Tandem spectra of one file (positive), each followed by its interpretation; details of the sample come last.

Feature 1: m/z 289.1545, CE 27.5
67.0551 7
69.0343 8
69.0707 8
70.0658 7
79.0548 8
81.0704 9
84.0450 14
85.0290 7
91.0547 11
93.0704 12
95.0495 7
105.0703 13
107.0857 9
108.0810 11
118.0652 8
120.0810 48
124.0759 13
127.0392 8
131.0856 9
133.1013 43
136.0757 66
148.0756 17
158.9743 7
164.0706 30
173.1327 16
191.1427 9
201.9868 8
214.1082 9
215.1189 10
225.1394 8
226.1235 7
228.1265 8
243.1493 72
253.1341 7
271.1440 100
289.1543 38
Likely formula C16H20N2O3 ([M+H]+, ion C16H21N2O3+). Confidence 0.80.

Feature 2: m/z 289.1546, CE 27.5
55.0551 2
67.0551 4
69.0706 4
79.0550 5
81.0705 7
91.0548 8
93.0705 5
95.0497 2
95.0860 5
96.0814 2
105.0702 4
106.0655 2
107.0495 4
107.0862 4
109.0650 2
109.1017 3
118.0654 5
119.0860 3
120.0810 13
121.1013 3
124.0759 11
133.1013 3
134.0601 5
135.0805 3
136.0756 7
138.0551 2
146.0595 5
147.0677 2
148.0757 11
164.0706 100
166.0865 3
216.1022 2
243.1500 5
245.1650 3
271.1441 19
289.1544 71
Main product ions: 271.1441 C16H19N2O2+, 164.0706 C9H10NO2+, 124.0759 C7H10NO+, 120.0810 C8H10N+. Composition C16H21N2O3+; not identified further. Confidence 0.99.

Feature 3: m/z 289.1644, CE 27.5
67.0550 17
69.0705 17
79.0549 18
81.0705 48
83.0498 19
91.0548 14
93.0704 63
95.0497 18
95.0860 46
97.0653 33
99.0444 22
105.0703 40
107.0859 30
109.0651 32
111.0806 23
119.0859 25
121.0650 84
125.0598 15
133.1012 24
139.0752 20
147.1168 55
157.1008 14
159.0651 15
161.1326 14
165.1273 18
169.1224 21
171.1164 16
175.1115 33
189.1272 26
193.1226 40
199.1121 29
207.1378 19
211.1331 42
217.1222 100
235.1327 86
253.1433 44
Assigned ions: 235.1327 C14H19O3+, 217.1222 C14H17O2+, 147.1168 C11H15+, 121.0650 C8H9O+, 93.0704 C7H9+, 81.0705 C6H9+. Likely formula C14H24O6 ([M+H]+, ion C14H25O6+). Confidence 0.98.
Candidates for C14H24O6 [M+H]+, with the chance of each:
  0.30 3,10-dihydroxy-4,9-dimethyldodec-6-enedioic acid, CC(CC=CCC(C)C(O)CC(=O)O)C(O)CC(=O)O
  0.70 something else

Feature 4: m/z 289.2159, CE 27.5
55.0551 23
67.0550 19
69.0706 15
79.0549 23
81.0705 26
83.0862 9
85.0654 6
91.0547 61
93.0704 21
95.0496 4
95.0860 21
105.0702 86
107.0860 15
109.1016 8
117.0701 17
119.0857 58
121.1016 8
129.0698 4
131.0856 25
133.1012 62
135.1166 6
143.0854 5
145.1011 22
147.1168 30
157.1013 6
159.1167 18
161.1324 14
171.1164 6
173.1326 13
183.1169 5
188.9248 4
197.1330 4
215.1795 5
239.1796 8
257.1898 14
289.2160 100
Composition C19H29O2+; not identified further. Confidence 1.00.

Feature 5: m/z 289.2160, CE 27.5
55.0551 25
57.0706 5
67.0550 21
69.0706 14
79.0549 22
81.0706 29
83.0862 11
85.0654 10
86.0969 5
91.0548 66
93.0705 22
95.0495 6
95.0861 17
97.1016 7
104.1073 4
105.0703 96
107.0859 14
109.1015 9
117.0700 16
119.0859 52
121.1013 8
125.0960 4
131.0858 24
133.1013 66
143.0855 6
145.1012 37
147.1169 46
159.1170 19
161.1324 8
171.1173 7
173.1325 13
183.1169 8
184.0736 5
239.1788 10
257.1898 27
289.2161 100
Fragment formulas: 133.1013 C10H13+, 105.0703 C8H9+, 91.0548 C7H7+. Composition C19H29O2+; not identified further. Confidence 1.00.

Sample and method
Study organism: Vachellia farnesiana
Acquired on: Q Exactive
Project: Reference metabolome of Vachellia farnesiana, several tissues, redundant spectra removed
